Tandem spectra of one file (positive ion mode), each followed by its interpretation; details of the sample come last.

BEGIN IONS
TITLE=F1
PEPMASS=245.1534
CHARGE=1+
56.9655 2
81.0706 8 C6H9+ (C10H12O2 lost)
93.0703 2
95.0862 3
105.0702 2
107.0858 3
119.0858 4 C9H11+ (C7H10O2 lost)
129.0701 2
143.0855 3
145.1012 3
149.0962 66 C10H13O+ (C6H8O lost)
157.1011 4 C12H13+ (C4H8O2 lost)
165.0908 3
171.1168 27 C13H15+ (C3H6O2 lost)
172.1232 4
175.1116 4 C12H15O+ (C4H6O lost)
183.1169 2
185.1323 5 C14H17+ (C2H4O2 lost)
187.1124 4 C13H15O+ (C3H6O lost)
188.1194 3
189.0865 3
189.1277 9 C13H17O+ (C3H4O lost)
199.1486 11 C15H19+ (CH2O2 lost)
201.1274 90 C14H17O+ (C2H4O lost)
202.1302 7
203.1062 2
203.1429 29 C14H19O+ (C2H2O lost)
204.1476 3
210.1087 25
212.1192 5
213.1036 2
217.1585 2
219.1137 3
227.1430 31 C16H19O+ (H2O lost)
228.1469 3
245.1535 100 C16H21O2+ (precursor)
END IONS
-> Composition C16H21O2+; not identified further. (p = 1.00). It comes off at 4.0 min.

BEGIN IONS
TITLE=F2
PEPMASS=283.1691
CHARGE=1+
56.9656 4
69.0705 4 C5H9+
81.0704 7 C6H9+
83.0860 5 C6H11+
93.0703 4 C7H9+ (C12H14O2 lost)
95.0861 10 C7H11+ (C12H12O2 lost)
105.0700 4 C8H9+ (C11H14O2 lost)
107.0860 4 C8H11+ (C11H12O2 lost)
109.1016 5 C8H13+ (C11H10O2 lost)
119.0858 8 C9H11+ (C10H12O2 lost)
121.1015 6 C9H13+ (C10H10O2 lost)
123.1171 4 C9H15+ (C10H8O2 lost)
131.0852 10 C10H11+ (C9H12O2 lost)
135.1169 5 C10H15+ (C9H8O2 lost)
143.0858 13 C11H11+ (C8H12O2 lost)
145.1013 6 C11H13+ (C8H10O2 lost)
147.1172 7 C11H15+ (C8H8O2 lost)
155.0861 6 C12H11+ (C7H12O2 lost)
157.1015 4 C12H13+ (C7H10O2 lost)
169.1012 6 C13H13+ (C6H10O2 lost)
171.1172 4 C13H15+ (C6H8O2 lost)
173.1327 4 C13H17+ (C6H6O2 lost)
181.1013 10 C14H13+ (C5H10O2 lost)
189.0911 17 C12H13O2+ (C7H10 lost)
195.1171 10 C15H15+ (C4H8O2 lost)
197.1328 4 C15H17+ (C4H6O2 lost)
201.1630 4
203.1070 8 C13H15O2+ (C6H8 lost)
210.1096 4
210.1396 5 C16H18+•
213.0912 6 C14H13O2+ (C5H10 lost)
227.1076 9 C15H15O2+ (C4H8 lost)
237.1644 29 C18H21+ (CH2O2 lost)
238.1702 4
241.1214 4
283.1696 100 C19H23O2+ (precursor)
END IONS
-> Composition C19H23O2+; not identified further. (p = 0.90). It comes off at 4.0 min.

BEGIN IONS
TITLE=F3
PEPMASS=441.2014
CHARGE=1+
70.9574 2
95.0859 3
103.0526 2
109.1012 3
115.0860 2 C5H11N2O+
117.0336 2 C8H5O+
131.8775 2
137.0585 2
145.0285 25 C9H5O2+
147.1156 2
159.1172 3
177.0546 100 C10H9O3+
178.0582 6
248.1273 2 C14H18NO3+ (C10H11NO3 lost)
265.1543 25 C14H21N2O3+ (C10H8O3 lost)
266.1559 2
346.1646 2
352.3608 2
399.2495 2
423.2898 4
END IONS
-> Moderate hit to Diferuloyl putrescine, COc1cc(C=CC(=O)NCCCCNC(=O)C=Cc2ccc(O)c(OC)c2)ccc1O; C24H28N2O6 as [M+H]+. The formula is firmer than the structure. Belongs to Benzenoids > Phenols. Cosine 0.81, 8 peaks. It comes off at 3.8 min.

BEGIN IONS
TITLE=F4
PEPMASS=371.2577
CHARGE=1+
81.0705 15 C6H9+
93.0703 12 C7H9+
95.0860 23 C7H11+
105.0702 14 C8H9+
107.0859 19 C8H11+
109.1016 12 C8H13+
119.0856 14 C9H11+
121.1014 15 C9H13+
131.0857 13 C10H11+
133.1012 23 C10H13+
135.1168 13 C10H15+
145.1012 21 C11H13+
147.1168 22 C11H15+
157.1013 16 C12H13+
159.1168 33 C12H15+
161.1324 23 C12H17+
171.1169 12 C13H15+
173.1324 19 C13H17+ (C11H18O3 lost)
179.1069 12 C11H15O2+ (C13H20O lost)
185.1335 11 C14H17+ (C10H18O3 lost)
197.1327 12 C15H17+ (C9H18O3 lost)
199.1488 12 C15H19+ (C9H16O3 lost)
211.1486 23 C16H19+ (C8H16O3 lost)
213.1639 10 C16H21+ (C8H14O3 lost)
225.1646 10 C17H21+ (C7H14O3 lost)
252.1862 12
253.1950 16 C19H25+ (C5H10O3 lost)
255.2105 28 C19H27+ (C5H8O3 lost)
270.1980 16 C19H26O+•
283.2417 9 C21H31+ (C3H4O3 lost)
293.2263 9 C22H29+ (C2H6O3 lost)
311.2367 10 C22H31O+ (C2H4O2 lost)
335.2364 36 C24H31O+ (2 H2O lost)
353.2473 100 C24H33O2+ (H2O lost)
354.2509 13
371.2579 96 C24H35O3+ (precursor)
END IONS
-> Composition C24H35O3+; not identified further. Class: Steroids and steroid derivatives. (p = 1.00). It comes off at 3.9 min.

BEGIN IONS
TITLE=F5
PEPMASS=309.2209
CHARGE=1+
81.0704 5 C6H9+
95.0860 5 C7H11+
105.0703 5 C8H9+
107.0859 4 C8H11+
109.1015 4 C8H13+
131.0858 3 C10H11+ (C12H18O lost)
133.1012 3 C10H13+ (C12H16O lost)
143.0856 3 C11H11+ (C11H18O lost)
145.1015 5 C11H13+ (C11H16O lost)
147.1168 3 C11H15+ (C11H14O lost)
157.1011 5 C12H13+ (C10H16O lost)
159.1169 10 C12H15+ (C10H14O lost)
169.1012 4 C13H13+ (C9H16O lost)
171.1166 5 C13H15+ (C9H14O lost)
183.1173 4 C14H15+ (C8H14O lost)
185.1325 12 C14H17+ (C8H12O lost)
195.1167 4 C15H15+ (C7H14O lost)
197.1331 5 C15H17+ (C7H12O lost)
199.1483 5 C15H19+ (C7H10O lost)
208.1246 3 C16H16+•
209.1328 4 C16H17+ (C6H12O lost)
211.1481 9 C16H19+ (C6H10O lost)
213.1638 7 C16H21+ (C6H8O lost)
223.1483 3 C17H19+ (C5H10O lost)
225.1644 6 C17H21+ (C5H8O lost)
235.1483 12 C18H19+ (C4H10O lost)
237.1638 3 C18H21+ (C4H8O lost)
249.1639 6 C19H21+ (C3H8O lost)
251.1795 20 C19H23+ (C3H6O lost)
253.1948 10 C19H25+ (C3H4O lost)
263.1799 4 C20H23+ (C2H6O lost)
267.1739 3 C19H23O+ (C3H6 lost)
281.2263 21 C21H29+ (CO lost)
291.2108 27 C22H27+ (H2O lost)
292.2142 4
309.2212 100 C22H29O+ (precursor)
END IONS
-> Composition C22H29O+; not identified further. (p = 0.97). It comes off at 4.0 min.

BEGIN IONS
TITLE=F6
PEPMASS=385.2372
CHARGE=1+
55.0550 5 C4H7+
81.0705 9 C6H9+
85.0653 7 C5H9O+
93.0704 11 C7H9+
95.0858 7 C7H11+
97.0652 6 C6H9O+
101.0599 7 C5H9O2+
105.0705 5 C8H9+
107.0858 6 C8H11+
119.0856 5 C9H11+
121.1015 7 C9H13+
131.0854 5 C10H11+
133.1011 6 C10H13+
135.0805 6 C9H11O+
145.1011 11 C11H13+
147.1169 6 C11H15+
159.1168 8 C12H15+
171.1169 5 C13H15+
173.0959 8 C12H13O+
185.1317 4 C14H17+
199.1485 8 C15H19+ (C9H14O4 lost)
213.1272 6 C15H17O+ (C9H16O3 lost)
225.1275 5 C16H17O+ (C8H16O3 lost)
227.1423 11 C16H19O+ (C8H14O3 lost)
241.1221 6 C16H17O2+ (C8H16O2 lost)
245.1522 6
255.1378 11 C17H19O2+ (C7H14O2 lost)
273.1488 32 C17H21O3+ (C7H12O lost)
285.1841 6 C19H25O2+ (C5H8O2 lost)
321.2214 8 C23H29O+ (CH2O2 + H2O lost)
339.2320 21 C23H31O2+ (CH2O2 lost)
349.2161 26 C24H29O2+ (2 H2O lost)
367.2263 58 C24H31O3+ (H2O lost)
367.2652 6
368.2290 6
385.2362 100 C24H33O4+ (precursor)
END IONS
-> Composition C24H33O4+; not identified further. Class: Steroids and steroid derivatives. (p = 1.00). It comes off at 4.0 min.

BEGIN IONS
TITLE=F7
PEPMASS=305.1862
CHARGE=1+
55.0550 4 C4H7+
81.0708 2
83.0862 10 C6H11+
95.0861 1
107.0858 2
122.0965 7 C8H12N+ (C9H13NO3 lost)
124.0760 2
126.0914 15 C7H12NO+ (C10H13NO2 lost)
134.0966 7 C9H12N+ (C8H13NO3 lost)
136.1120 3
138.0915 3
145.1007 1
148.0285 1
157.1001 1
162.0913 62 C10H12NO+ (C7H13NO2 lost)
163.0947 3
166.0866 2
180.1019 100 C10H14NO2+ (C7H11NO lost)
181.1048 7
182.1176 14 C10H16NO2+ (C7H9NO lost)
245.1648 8 C15H21N2O+ (C2H4O2 lost)
251.1756 1
287.1750 26 C17H23N2O2+ (H2O lost)
287.2045 2
288.1782 2
305.1840 8 C17H25N2O3+ (precursor)
END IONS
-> Best ion formula, uncertain: C17H25N2O3+. Another ion of the same compound would help confirm this. (p = 0.62). It comes off at 3.9 min.

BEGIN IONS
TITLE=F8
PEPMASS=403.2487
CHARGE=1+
81.0705 10 C6H9+
85.0653 9 C5H9O+
93.0702 17 C7H9+
95.0860 14 C7H11+
107.0859 20 C8H11+
118.0497 10
119.0856 11 C9H11+
126.0915 9
127.0755 9 C7H11O2+
133.1011 10 C10H13+
135.0805 11 C9H11O+
145.1012 13 C11H13+
147.1171 13 C11H15+
157.1009 14 C12H13+
159.1168 10 C12H15+
161.0963 13 C11H13O+
175.1121 9 C12H15O+
185.1321 11 C14H17+
199.1494 11
213.1274 11 C15H17O+ (C9H18O4 lost)
218.0809 14
227.1428 12 C16H19O+ (C8H16O4 lost)
255.1378 13 C17H19O2+ (C7H16O3 lost)
259.1331 12 C16H19O3+ (C8H16O2 lost)
277.1438 10 C16H21O4+ (C8H14O lost)
278.1017 26
303.2096 13
321.2217 13 C23H29O+ (CH6O4 lost)
331.2073 40 C24H27O+ (H8O4 lost)
339.2322 23 C23H31O2+ (CH2O2 + H2O lost)
349.2171 42 C24H29O2+ (3 H2O lost)
357.2410 13
367.2270 72 C24H31O3+ (2 H2O lost)
368.2300 10
385.2371 91 C24H33O4+ (H2O lost)
403.2480 100 C24H35O5+ (precursor)
END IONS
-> Composition C24H35O5+; not identified further. Class: Steroids and steroid derivatives. (p = 1.00). It comes off at 3.9 min.

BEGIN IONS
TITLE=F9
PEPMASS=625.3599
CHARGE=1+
55.0550 6 C4H7+
64.9406 3
83.0862 10 C6H11+
126.0917 9 C7H12NO+
131.0283 4
140.0683 18
152.0693 5
175.0074 4
180.1019 12 C10H14NO2+
231.1128 7 C13H15N2O2+
244.2560 4
273.1604 6 C16H21N2O2+
285.1574 8
289.1554 8 C16H21N2O3+
301.1542 35 C17H21N2O3+
302.1573 5
329.1487 12 C18H21N2O4+
343.1641 36 C16H25NO7+•
344.1729 100 C19H24N2O4+•
345.1765 10
468.2497 93 C26H34N3O5+ (C8H15NO2 lost)
469.2545 19
593.3339 38 C33H45N4O6+ (CH4O lost)
594.3377 8
END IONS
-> C34H49N4O7+; most likely C34H48N4O7 as [M+H]+. No structure assigned. Class: Tetrapyrroles and derivatives. (p = 0.97). It comes off at 3.8 min.

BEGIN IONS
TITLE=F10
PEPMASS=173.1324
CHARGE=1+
67.0550 3 C5H7+ (C8H10 lost)
79.0546 2 C6H7+ (C7H10 lost)
81.0702 2 C6H9+ (C7H8 lost)
91.0547 3 C7H7+ (C6H10 lost)
93.0703 3 C7H9+ (C6H8 lost)
95.0862 2 C7H11+ (C6H6 lost)
105.0701 4 C8H9+ (C5H8 lost)
107.0496 2
117.0701 9 C9H9+ (C4H8 lost)
119.0857 4 C9H11+ (C4H6 lost)
122.0194 8
130.0782 2
131.0858 26 C10H11+ (C3H6 lost)
145.1011 20 C11H13+ (C2H4 lost)
146.0602 2
150.0144 12
155.0863 2
158.0730 2
158.1096 9 C12H14+•
173.1325 100 C13H17+ (precursor)
END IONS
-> Composition C13H17+; not identified further. (p = 1.00). It comes off at 4.0 min.
Ranked candidates: 4,6,7-trimethyl-1,2,3,4-tetrahydronaphthalen-1-ol, Cc1cc2c(cc1C)C(O)CCC2C as [M+H-H2O]+ 0.10; 2,2,4,7-tetramethyl-1,3-dihydroinden-1-ol, Cc1ccc(C)c2c1CC(C)(C)C2O as [M+H-H2O]+ 0.04; 1,1,6-Trimethyl-1,2-dihydronaphthalene, Cc1ccc2c(c1)C=CCC2(C)C as [M+H]+ 0.03; something else 0.83

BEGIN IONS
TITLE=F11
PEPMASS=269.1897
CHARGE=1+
79.0551 9 C6H7+ (C13H18O lost)
81.0704 10 C6H9+ (C13H16O lost)
95.0859 10 C7H11+ (C12H14O lost)
99.0266 7
105.0702 10 C8H9+ (C11H16O lost)
107.0860 14 C8H11+ (C11H14O lost)
119.0858 6 C9H11+ (C10H14O lost)
127.0367 7
133.1008 15 C10H13+ (C9H12O lost)
143.0858 8 C11H11+ (C8H14O lost)
145.1009 19 C11H13+ (C8H12O lost)
147.1164 8 C11H15+ (C8H10O lost)
159.1172 10 C12H15+ (C7H10O lost)
165.0733 8
169.1012 8 C13H13+ (C6H12O lost)
173.0967 8 C12H13O+ (C7H12 lost)
209.1327 7 C16H17+ (C3H8O lost)
251.1791 29 C19H23+ (H2O lost)
269.1912 100 C19H25O+ (precursor)
END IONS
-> Composition C19H25O+; not identified further. Class: Steroids and steroid derivatives. (p = 1.00). It comes off at 3.8 min.

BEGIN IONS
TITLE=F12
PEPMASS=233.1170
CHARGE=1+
81.0705 14 C6H9+ (C8H8O3 lost)
97.0651 7 C6H9O+ (C8H8O2 lost)
109.0652 9 C7H9O+ (C7H8O2 lost)
121.0649 3
127.0754 9 C7H11O2+ (C7H6O lost)
131.0853 3
133.1014 2
135.0802 2
137.0598 60 C8H9O2+ (C6H8O lost)
138.0629 3
145.1013 3
151.0389 3
159.1165 4 C12H15+ (C2H2O3 lost)
161.0957 3
163.0754 9 C10H11O2+ (C4H6O lost)
169.1007 4
173.0960 3
174.0671 3
175.0755 7 C11H11O2+ (C3H6O lost)
177.0547 2
177.0912 16 C11H13O2+ (C3H4O lost)
187.0756 3
187.1118 5 C13H15O+ (CH2O2 lost)
189.0911 100 C12H13O2+ (C2H4O lost)
190.0945 5
191.0695 2
191.1067 22 C12H15O2+ (C2H2O lost)
197.0958 3
200.0832 6
205.1224 4
205.1598 3
210.0903 3
215.1066 76 C14H15O2+ (H2O lost)
215.1788 3
216.1106 4
233.1170 69 C14H17O3+ (precursor)
END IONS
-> Composition C14H17O3+; not identified further. (p = 1.00). It comes off at 3.9 min.

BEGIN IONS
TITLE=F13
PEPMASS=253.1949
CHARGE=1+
56.9655 2
67.0550 1 C5H7+ (C14H18 lost)
81.0705 5 C6H9+ (C13H16 lost)
93.0703 3 C7H9+ (C12H16 lost)
95.0858 3 C7H11+ (C12H14 lost)
105.0702 6 C8H9+ (C11H16 lost)
107.0856 2 C8H11+ (C11H14 lost)
109.1012 4 C8H13+ (C11H12 lost)
119.0856 2 C9H11+ (C10H14 lost)
121.1014 1 C9H13+ (C10H12 lost)
123.1168 1 C9H15+ (C10H10 lost)
129.0703 2 C10H9+ (C9H16 lost)
131.0856 4 C10H11+ (C9H14 lost)
133.1015 2 C10H13+ (C9H12 lost)
135.1172 3 C10H15+ (C9H10 lost)
137.0598 2
143.0856 11 C11H11+ (C8H14 lost)
145.1013 5 C11H13+ (C8H12 lost)
147.1171 3 C11H15+ (C8H10 lost)
155.0854 2 C12H11+ (C7H14 lost)
157.1011 10 C12H13+ (C7H12 lost)
159.1167 11 C12H15+ (C7H10 lost)
169.1007 2 C13H13+ (C6H12 lost)
171.1168 9 C13H15+ (C6H10 lost)
173.1324 3 C13H17+ (C6H8 lost)
183.1172 4 C14H15+ (C5H10 lost)
185.1325 3 C14H17+ (C5H8 lost)
192.0992 1
197.1325 11 C15H17+ (C4H8 lost)
201.1035 2
210.1088 5
211.1488 5 C16H19+ (C3H6 lost)
219.1139 3
225.1631 2 C17H21+ (C2H4 lost)
231.1129 1
253.1950 100 C19H25+ (precursor)
END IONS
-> Composition C19H25+; not identified further. (p = 1.00). It comes off at 4.0 min.
Ranked candidates: CC12CCC(O)CC1=CCC1C2CCC23CC2=CCC13 as [M+H-H2O]+ 0.10; Dehydroepiandrosterone, CC12CCC3C(CC=C4CC(O)CCC43C)C1CCC2=O as [M+H-2H2O]+ 0.08; CC12C=CCC1C1C(O)C=C3CC(O)CCC3(C)C1CC2 as [M+H-2H2O]+ (in silico) 0.03; something else 0.79

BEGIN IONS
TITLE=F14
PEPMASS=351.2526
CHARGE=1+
67.0550 18 C5H7+
81.0705 40 C6H9+
93.0704 34 C7H9+
95.0860 43 C7H11+
105.0702 29 C8H9+
107.0859 51 C8H11+
109.1015 30 C8H13+
119.0858 34 C9H11+
121.1014 40 C9H13+
131.0855 20 C10H11+
133.1012 48 C10H13+
135.1168 35 C10H15+
145.1012 32 C11H13+
147.1168 68 C11H15+
149.1327 25 C11H17+
151.1115 19 C10H15O+
157.1011 24 C12H13+ (C9H22O4 lost)
159.1168 40 C12H15+ (C9H20O4 lost)
161.1325 25 C12H17+ (C9H18O4 lost)
171.1167 26 C13H15+ (C8H20O4 lost)
173.1327 20 C13H17+ (C8H18O4 lost)
175.1117 24 C12H15O+ (C9H20O3 lost)
177.1275 17 C12H17O+ (C9H18O3 lost)
183.1169 15 C14H15+ (C7H20O4 lost)
185.1326 24 C14H17+ (C7H18O4 lost)
189.1275 16 C13H17O+ (C8H18O3 lost)
197.1325 16
199.1486 17
209.1327 57
223.1483 22
227.1434 20
279.2106 41 C21H27+ (H8O4 lost)
297.2211 82 C21H29O+ (3 H2O lost)
315.2333 100 C21H31O2+ (2 H2O lost)
333.2155 21
333.2437 32 C21H33O3+ (H2O lost)
END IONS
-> C21H35O4+; most likely C21H34O4 as [M+H]+. No structure assigned. Class: Steroids and steroid derivatives. (p = 0.94). It comes off at 4.0 min.
Ranked candidates for C21H34O4 [M+H]+: 3alpha,20alpha,21-Trihydroxy-5beta-pregnane-11-one, CC12CC(=O)C3C(CCC4CC(O)CCC43C)C1CCC2C(O)CO 0.30; Pregnanetriolone, CC(O)C1(O)CCC2C3CCC4CC(O)CCC4(C)C3C(=O)CC21C 0.07; something else 0.63

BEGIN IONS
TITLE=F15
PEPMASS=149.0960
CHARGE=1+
55.0827 3
56.0503 3
67.9357 3
74.1035 3
79.0547 5 C6H7+ (C4H6O lost)
81.0705 4 C6H9+ (C4H4O lost)
91.0549 7 C7H7+ (C3H6O lost)
93.0704 31 C7H9+ (C3H4O lost)
105.0702 10 C8H9+ (C2H4O lost)
107.0859 16 C8H11+ (C2H2O lost)
107.9506 4
116.9667 4
119.0859 3 C9H11+ (CH2O lost)
121.0287 10
121.1014 25 C9H13+ (CO lost)
122.0190 11
125.9613 6
130.0288 5
131.0854 8 C10H11+ (H2O lost)
149.0961 100 C10H13O+ (precursor)
END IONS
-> Composition C10H13O+; not identified further. (p = 1.00). It comes off at 3.7 min.

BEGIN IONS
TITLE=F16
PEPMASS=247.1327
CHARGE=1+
71.0498 6 C4H7O+ (C11H12O2 lost)
81.0705 8 C6H9+ (C9H10O3 lost)
91.0545 6 C7H7+ (C8H12O3 lost)
93.0702 7 C7H9+ (C8H10O3 lost)
99.0445 55 C5H7O2+ (C10H12O lost)
101.0602 19 C5H9O2+ (C10H10O lost)
105.0702 10 C8H9+ (C7H10O3 lost)
109.0654 7 C7H9O+ (C8H10O2 lost)
117.0701 6 C9H9+ (C6H10O3 lost)
119.0491 5 C8H7O+ (C7H12O2 lost)
119.0857 19 C9H11+ (C6H8O3 lost)
121.0649 12 C8H9O+ (C7H10O2 lost)
124.0869 6
129.0549 8 C6H9O3+ (C9H10 lost)
131.0856 11 C10H11+ (C5H8O3 lost)
133.0648 21 C9H9O+ (C6H10O2 lost)
137.0599 9 C8H9O2+ (C7H10O lost)
145.0648 30 C10H9O+ (C5H10O2 lost)
145.1014 7 C11H13+ (C4H6O3 lost)
147.0807 9 C10H11O+ (C5H8O2 lost)
149.0600 12 C9H9O2+ (C6H10O lost)
159.0805 11 C11H11O+ (C4H8O2 lost)
159.1168 34 C12H15+ (C3H4O3 lost)
169.1013 15 C13H13+ (C2H6O3 lost)
172.0882 13 C12H12O+•
173.0963 14 C12H13O+ (C3H6O2 lost)
173.1324 10 C13H17+ (C2H2O3 lost)
183.1169 16 C14H15+ (CH2O2 + H2O lost)
185.0961 32 C13H13O+ (C2H6O2 lost)
187.1118 84 C13H15O+ (C2H4O2 lost)
188.1146 6
201.1274 63 C14H17O+ (CH2O2 lost)
211.1117 15 C15H15O+ (2 H2O lost)
229.1222 100 C15H17O2+ (H2O lost)
230.1265 6
247.1326 61 C15H19O3+ (precursor)
END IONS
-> Composition C15H19O3+; not identified further. (p = 1.00). It comes off at 4.0 min.

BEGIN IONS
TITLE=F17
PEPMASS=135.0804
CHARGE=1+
79.0549 25 C6H7+ (C3H4O lost)
91.0548 21 C7H7+ (C2H4O lost)
93.0703 25 C7H9+ (C2H2O lost)
105.0704 7 C8H9+ (CH2O lost)
107.0497 14 C7H7O+ (C2H4 lost)
107.0860 44 C8H11+ (CO lost)
135.0805 100 C9H11O+ (precursor)
END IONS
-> Composition C9H11O+; not identified further. (p = 1.00). It comes off at 3.7 min.

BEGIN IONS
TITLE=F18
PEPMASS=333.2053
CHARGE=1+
81.0706 13 C6H9+
93.0703 10 C7H9+
95.0861 12 C7H11+
105.0703 28 C8H9+
107.0859 14 C8H11+
119.0858 13 C9H11+
121.1012 10 C9H13+
123.0807 7 C8H11O+
131.0856 22 C10H11+
133.1012 16 C10H13+
139.0756 8 C8H11O2+ (C12H18O2 lost)
143.0854 6 C11H11+ (C9H18O4 lost)
145.1012 18 C11H13+ (C9H16O4 lost)
147.1167 13 C11H15+ (C9H14O4 lost)
157.1012 24 C12H13+ (C8H16O4 lost)
159.1170 11 C12H15+ (C8H14O4 lost)
171.1168 5 C13H15+ (C7H14O4 lost)
175.1114 11 C12H15O+ (C8H14O3 lost)
195.1173 7
209.1321 7
211.1480 10 C16H19+ (C4H10O4 lost)
225.1638 6 C17H21+ (C3H8O4 lost)
241.1948 5 C18H25+ (C2H4O4 lost)
251.1791 24 C19H23+ (CH6O4 lost)
261.1636 6 C20H21+ (H8O4 lost)
269.1898 28 C19H25O+ (CH2O2 + H2O lost)
271.1689 15 C18H23O2+ (C2H6O2 lost)
275.1648 6 C17H23O3+ (C3H6O lost)
279.1754 12 C20H23O+ (3 H2O lost)
285.1849 24 C19H25O2+ (CH4O2 lost)
287.2001 8 C19H27O2+ (CH2O2 lost)
297.1848 49 C20H25O2+ (2 H2O lost)
303.1951 30 C19H27O3+ (CH2O lost)
315.1952 100 C20H27O3+ (H2O lost)
316.1985 11
333.2061 87 C20H29O4+ (precursor)
END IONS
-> Composition C20H29O4+; not identified further. (p = 1.00). It comes off at 3.9 min.

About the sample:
Source: Rattus norvegicus
Acquired on: Q Exactive
Material: feces
Treatment: control diet
Extract: methanol-water methanol-water (1:1)
Method: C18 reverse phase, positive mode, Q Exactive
Sleep: ad libitum
Strain: Sprague Dawley
Time: time point 3
Latitude and longitude as deposited: 42.06 N, 87.67 W
Project: ONR Primary - Stool and Plasma
Repository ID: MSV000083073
